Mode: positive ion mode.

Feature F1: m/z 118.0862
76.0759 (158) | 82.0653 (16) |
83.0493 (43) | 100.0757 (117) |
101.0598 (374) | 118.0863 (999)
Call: The ion is C5H12NO2+. Estimated probability 1.00. RT = 19 s.
Assigned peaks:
- 76.0759 = C3H10NO+ loss of C2H2O
- 82.0653 = C5H8N+ loss of 2 H2O
- 83.0493 = C5H7O+ loss of H2O + NH3
- 100.0757 = C5H10NO+ loss of H2O
- 101.0598 = C5H9O2+ loss of NH3
- 118.0863 = precursor

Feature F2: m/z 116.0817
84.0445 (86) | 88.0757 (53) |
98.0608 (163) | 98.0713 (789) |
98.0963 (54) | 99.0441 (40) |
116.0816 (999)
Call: Ion C4H10N3O+, likely [M+H]+ of C4H9N3O; structure open. Estimated probability 0.93. RT = 22 s.
Ranked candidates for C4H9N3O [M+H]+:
- 0.09 2-amino-1,4,5,6-tetrahydropyrimidin-6-ol, NC1=NCCC(O)N1
- 0.03 2-amino-1-methyl-4,5-dihydroimidazol-4-ol, CN1CC(O)N=C1N
- 0.88 other
Assigned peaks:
- 98.0713 = C4H8N3+ loss of H2O
- 116.0816 = precursor

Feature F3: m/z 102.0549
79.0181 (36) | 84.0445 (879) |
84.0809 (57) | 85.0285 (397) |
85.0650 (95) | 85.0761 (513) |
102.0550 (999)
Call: Ion C4H8NO2+, likely [M+H]+ of C4H7NO2; structure open. Estimated probability 0.92. RT = 22 s.
Ranked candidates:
- 0.08 4-aminobut-2-enoic acid, NCC=CC(=O)O as [M+H]+
- 0.06 .gamma.-Amino-.beta.-hydroxybutyric acid, NCC(O)CC(=O)O as [M+H-H2O]+
- 0.04 2-aminocyclopropane-1-carboxylic acid, NC1CC1C(=O)O as [M+H]+
- 0.82 other
Assigned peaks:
- 84.0445 = C4H6NO+ loss of H2O
- 85.0285 = C4H5O2+ loss of NH3
- 102.0550 = precursor

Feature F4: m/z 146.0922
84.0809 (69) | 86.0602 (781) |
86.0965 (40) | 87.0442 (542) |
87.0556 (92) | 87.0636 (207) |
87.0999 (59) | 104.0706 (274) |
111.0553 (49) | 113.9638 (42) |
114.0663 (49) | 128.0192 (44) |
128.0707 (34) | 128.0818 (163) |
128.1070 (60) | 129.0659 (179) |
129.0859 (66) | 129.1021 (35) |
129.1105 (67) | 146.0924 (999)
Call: Ion C5H12N3O2+, likely [M+H]+ of C5H11N3O2; structure open. Estimated probability 0.98. RT = 22 s.
Ranked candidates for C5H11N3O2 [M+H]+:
- 0.49 4-guanidinobutanoic acid, NC(N)=NCCCC(=O)O
- 0.08 4-(hydrazinylmethylideneamino)butanoic acid, NN=CNCCCC(=O)O
- 0.43 other
Assigned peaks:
- 86.0602 = C4H8NO+ loss of CH4N2O
- 87.0442 = C4H7O2+ loss of CH5N3
- 87.0556 = C3H7N2O+ loss of C2H5NO
- 104.0706 = C4H10NO2+ loss of CH2N2
- 111.0553 = C5H7N2O+ loss of H2O + NH3
- 114.0663 = C4H8N3O+ loss of CH4O
- 128.0818 = C5H10N3O+ loss of H2O
- 129.0659 = C5H9N2O2+ loss of NH3
- 146.0924 = precursor

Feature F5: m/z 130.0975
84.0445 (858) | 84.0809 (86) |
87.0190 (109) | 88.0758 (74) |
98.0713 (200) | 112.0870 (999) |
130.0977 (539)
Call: The ion is C5H12N3O+. Estimated probability 1.00. RT = 24 s.
Ranked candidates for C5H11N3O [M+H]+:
- 0.06 2-hydroxypyrrolidine-1-carboximidamide, N=C(N)N1CCCC1O
- 0.05 4-guanidinobutanal, N=C(N)NCCCC=O
- 0.89 other
Assigned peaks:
- 84.0445 = C4H6NO+ loss of CH6N2
- 88.0758 = C4H10NO+ loss of CH2N2
- 98.0713 = C4H8N3+ loss of CH4O
- 112.0870 = C5H10N3+ loss of H2O
- 130.0977 = precursor

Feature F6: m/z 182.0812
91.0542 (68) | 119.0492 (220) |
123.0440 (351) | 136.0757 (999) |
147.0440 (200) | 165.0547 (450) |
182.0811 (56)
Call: [M+H]+, C9H11NO3, NC(Cc1ccc(O)cc1)C(=O)O, Tyrosine [level 2]. Compound class: Organic acids and derivatives > Carboxylic acids and derivatives. RT = 24 s.
Assigned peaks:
- 91.0542 = C7H7+ loss of C2H5NO3
- 119.0492 = C8H7O+ loss of CH5NO2
- 123.0440 = C7H7O2+ loss of C2H5NO
- 136.0757 = C8H10NO+ loss of CH2O2
- 147.0440 = C9H7O2+ loss of H2O + NH3
- 165.0547 = C9H9O3+ loss of NH3
- 182.0811 = precursor

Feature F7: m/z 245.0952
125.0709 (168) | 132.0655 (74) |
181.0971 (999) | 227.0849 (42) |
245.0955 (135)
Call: The ion is C10H17N2O3S+. Likely class: Carboxylic acids and derivatives. Estimated probability 1.00. RT = 25 s.
Assigned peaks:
- 125.0709 = C6H9N2O+
- 132.0655 = C5H10NO3+
- 181.0971 = C9H13N2O2+ loss of CH4OS
- 227.0849 = C10H15N2O2S+ loss of H2O
- 245.0955 = precursor

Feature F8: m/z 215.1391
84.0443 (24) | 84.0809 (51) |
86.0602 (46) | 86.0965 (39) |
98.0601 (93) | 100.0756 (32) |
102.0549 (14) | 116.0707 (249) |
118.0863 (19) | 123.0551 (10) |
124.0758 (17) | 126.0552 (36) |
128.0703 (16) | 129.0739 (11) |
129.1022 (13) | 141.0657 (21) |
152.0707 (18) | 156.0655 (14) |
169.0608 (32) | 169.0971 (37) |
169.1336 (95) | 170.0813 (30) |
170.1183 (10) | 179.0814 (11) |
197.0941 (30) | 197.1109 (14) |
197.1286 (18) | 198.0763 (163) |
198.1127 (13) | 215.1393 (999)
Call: Ion C10H19N2O3+, likely [M+H]+ of C10H18N2O3; structure open. Likely class: Carboxylic acids and derivatives. Estimated probability 0.96. RT = 26 s.
Assigned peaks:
- 84.0443 = C4H6NO+
- 84.0809 = C5H10N+
- 86.0602 = C4H8NO+
- 86.0965 = C5H12N+
- 98.0601 = C5H8NO+
- 100.0756 = C5H10NO+
- 102.0549 = C4H8NO2+
- 116.0707 = C5H10NO2+ loss of C5H9NO
- 118.0863 = C5H12NO2+ loss of C5H7NO
- 124.0758 = C7H10NO+ loss of C3H9NO2
- 126.0552 = C6H8NO2+ loss of C4H11NO
- 128.0703 = C6H10NO2+ loss of C4H9NO
- 129.1022 = C6H13N2O+ loss of C4H6O2
- 141.0657 = C6H9N2O2+ loss of C4H10O
- 152.0707 = C8H10NO2+ loss of C2H9NO
- 156.0655 = C7H10NO3+ loss of C3H9N
- 169.0971 = C8H13N2O2+ loss of C2H6O
- 169.1336 = C9H17N2O+ loss of CH2O2
- 170.0813 = C8H12NO3+ loss of C2H7N
- 170.1183 = C9H16NO2+ loss of CH3NO
- 197.1286 = C10H17N2O2+ loss of H2O
- 198.1127 = C10H16NO3+ loss of NH3
- 215.1393 = precursor

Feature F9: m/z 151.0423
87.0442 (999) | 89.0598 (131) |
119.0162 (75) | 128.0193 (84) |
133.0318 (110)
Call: Ion C5H11O3S+, likely [M+H]+ of C5H10O3S; structure open. Estimated probability 0.80. RT = 26 s.
Assigned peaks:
- 87.0442 = C4H7O2+ loss of CH4OS
- 89.0598 = C4H9O2+ loss of CH2OS
- 119.0162 = C4H7O2S+ loss of CH4O
- 133.0318 = C5H9O2S+ loss of H2O

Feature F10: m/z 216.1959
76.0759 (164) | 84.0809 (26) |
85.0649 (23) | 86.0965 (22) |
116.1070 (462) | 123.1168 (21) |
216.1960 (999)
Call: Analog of 4-Hydroxy-1-(2-hydroxyethyl)-2,2,6,6-tetramethylpiperidine (CC1(C)CC(O)CC(C)(C)N1CCO); mass difference +14.0157, +CH2. Ion C12H26NO2+, neutral C12H25NO2. The link is tentative. RT = 27 s.
Assigned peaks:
- 76.0759 = C3H10NO+
- 84.0809 = C5H10N+
- 85.0649 = C5H9O+
- 116.1070 = C6H14NO+
- 123.1168 = C9H15+ loss of C3H11NO2
- 216.1960 = precursor

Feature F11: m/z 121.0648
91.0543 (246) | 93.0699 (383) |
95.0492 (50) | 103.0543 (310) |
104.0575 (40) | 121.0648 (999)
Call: The ion is C8H9O+. Estimated probability 1.00. RT = 30 s.
Assigned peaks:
- 91.0543 = C7H7+ loss of CH2O
- 93.0699 = C7H9+ loss of CO
- 95.0492 = C6H7O+ loss of C2H2
- 103.0543 = C8H7+ loss of H2O
- 121.0648 = precursor

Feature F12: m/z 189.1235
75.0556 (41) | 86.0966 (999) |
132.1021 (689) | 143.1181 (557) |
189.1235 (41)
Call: Ion C8H17N2O3+, likely [M+H]+ of C8H16N2O3; structure open. Likely class: Carboxylic acids and derivatives. Estimated probability 0.98. RT = 33 s.
Ranked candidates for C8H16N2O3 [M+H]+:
- 0.16 Gly-Ile, CCC(C)C(NC(=O)CN)C(=O)O
- 0.12 Gly-Leu, CC(C)CC(NC(=O)CN)C(=O)O
- 0.72 other
Assigned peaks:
- 75.0556 = C2H7N2O+
- 86.0966 = C5H12N+
- 132.1021 = C6H14NO2+ loss of C2H3NO
- 143.1181 = C7H15N2O+ loss of CH2O2
- 189.1235 = precursor

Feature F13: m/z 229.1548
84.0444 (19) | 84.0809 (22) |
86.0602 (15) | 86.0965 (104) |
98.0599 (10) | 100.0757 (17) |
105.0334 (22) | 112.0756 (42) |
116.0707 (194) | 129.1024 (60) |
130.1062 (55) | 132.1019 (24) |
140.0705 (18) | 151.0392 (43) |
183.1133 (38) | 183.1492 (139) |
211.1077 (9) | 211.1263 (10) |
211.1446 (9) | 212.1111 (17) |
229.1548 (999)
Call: Ion C11H21N2O3+, likely [M+H]+ of C11H20N2O3; structure open. Likely class: Carboxylic acids and derivatives. Estimated probability 0.96. RT = 36 s.
Ranked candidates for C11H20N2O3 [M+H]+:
- 0.05 Leucylproline, CC(C)CC(N)C(=O)N1CCCC1C(=O)O
- 0.04 Pro-ile, CCC(C)C(NC(=O)C1CCCN1)C(=O)O
- 0.04 H-Ile-Pro-OH, CCC(C)C(N)C(=O)N1CCCC1C(=O)O
- 0.87 other
Assigned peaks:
- 84.0444 = C4H6NO+
- 84.0809 = C5H10N+
- 86.0602 = C4H8NO+
- 86.0965 = C5H12N+
- 98.0599 = C5H8NO+
- 100.0757 = C5H10NO+
- 105.0334 = C7H5O+
- 112.0756 = C6H10NO+
- 116.0707 = C5H10NO2+
- 129.1024 = C6H13N2O+
- 132.1019 = C6H14NO2+ loss of C5H7NO
- 140.0705 = C7H10NO2+ loss of C4H11NO
- 183.1133 = C9H15N2O2+ loss of C2H6O
- 183.1492 = C10H19N2O+ loss of CH2O2
- 211.1446 = C11H19N2O2+ loss of H2O
- 229.1548 = precursor

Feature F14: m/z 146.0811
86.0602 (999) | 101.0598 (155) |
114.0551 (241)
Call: The ion is C6H12NO3+. Estimated probability 1.00. RT = 36 s.
Assigned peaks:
- 86.0602 = C4H8NO+ loss of C2H4O2
- 101.0598 = C5H9O2+ loss of CH3NO
- 114.0551 = C5H8NO2+ loss of CH4O

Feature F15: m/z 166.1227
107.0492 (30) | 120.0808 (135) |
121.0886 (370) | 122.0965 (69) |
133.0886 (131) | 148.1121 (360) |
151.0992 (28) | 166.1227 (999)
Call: The ion is C10H16NO+. Estimated probability 1.00. RT = 48 s.
Assigned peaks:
- 107.0492 = C7H7O+ loss of C3H9N
- 120.0808 = C8H10N+ loss of C2H6O
- 121.0886 = C8H11N+•
- 122.0965 = C8H12N+ loss of C2H4O
- 148.1121 = C10H14N+ loss of H2O
- 166.1227 = precursor

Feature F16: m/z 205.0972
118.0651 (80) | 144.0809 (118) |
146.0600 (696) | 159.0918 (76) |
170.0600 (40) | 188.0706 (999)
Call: Neutral formula C11H12N2O2 ([M+H]+); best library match Tryptophan, SMILES c1(CC(N)C(=O)O)c[nH]c2ccccc12. Could also be O=C(O)CNCc1c[nH]c2ccccc12. Class: Organoheterocyclic compounds / Indoles and derivatives. RT = 51 s.
Assigned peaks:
- 118.0651 = C8H8N+ loss of C3H5NO2
- 144.0809 = C10H10N+ loss of CH3NO2
- 146.0600 = C9H8NO+ loss of C2H5NO
- 159.0918 = C10H11N2+ loss of CH2O2
- 170.0600 = C11H8NO+ loss of H2O + NH3
- 188.0706 = C11H10NO2+ loss of NH3

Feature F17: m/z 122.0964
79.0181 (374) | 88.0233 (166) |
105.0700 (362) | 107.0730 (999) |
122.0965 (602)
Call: Ion C8H12N+, likely [M+H]+ of C8H11N; structure open. Likely class: Benzene and substituted derivatives. Estimated probability 0.93. RT = 52 s.
Ranked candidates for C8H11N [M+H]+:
- 0.23 2,6-Xylidine, Cc1cccc(C)c1N
- 0.06 2,5-Xylidine, Cc1ccc(C)c(N)c1
- 0.05 3,5-Xylidine, Cc1cc(C)cc(N)c1
- 0.04 2,3-Xylidine, Cc1cccc(N)c1C
- 0.04 2,4-Dimethylaniline, Cc1ccc(N)c(C)c1
- 0.58 other
Assigned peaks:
- 105.0700 = C8H9+ loss of NH3
- 107.0730 = C7H9N+•
- 122.0965 = precursor

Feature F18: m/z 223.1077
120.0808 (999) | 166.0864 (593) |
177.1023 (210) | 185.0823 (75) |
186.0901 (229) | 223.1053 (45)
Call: [M+H]+ of Glycyl-L-phenylalanine (C11H14N2O3); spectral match. c1ccccc1CC(NC(=O)CN)C(=O)O. (Organic acids and derivatives / Carboxylic acids and derivatives). RT = 52 s.
Assigned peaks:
- 120.0808 = C8H10N+ phenylalanine immonium
- 166.0864 = C9H12NO2+ (piece *NC(Cc1ccccc1)C(=O)O)
- 177.1023 = C10H13N2O+ loss of CH2O2
- 223.1053 = precursor

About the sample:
Species: Homo sapiens
Mass spectrometer: Q Exactive
Preparation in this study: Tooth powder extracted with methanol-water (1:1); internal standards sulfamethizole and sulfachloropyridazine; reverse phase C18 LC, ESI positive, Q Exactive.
Extract: methanol-water (1:1)
Material: tooth powder
Clinical group: no disease reported
Method: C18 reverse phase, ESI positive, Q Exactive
Dataset: phase2 1000 teeth
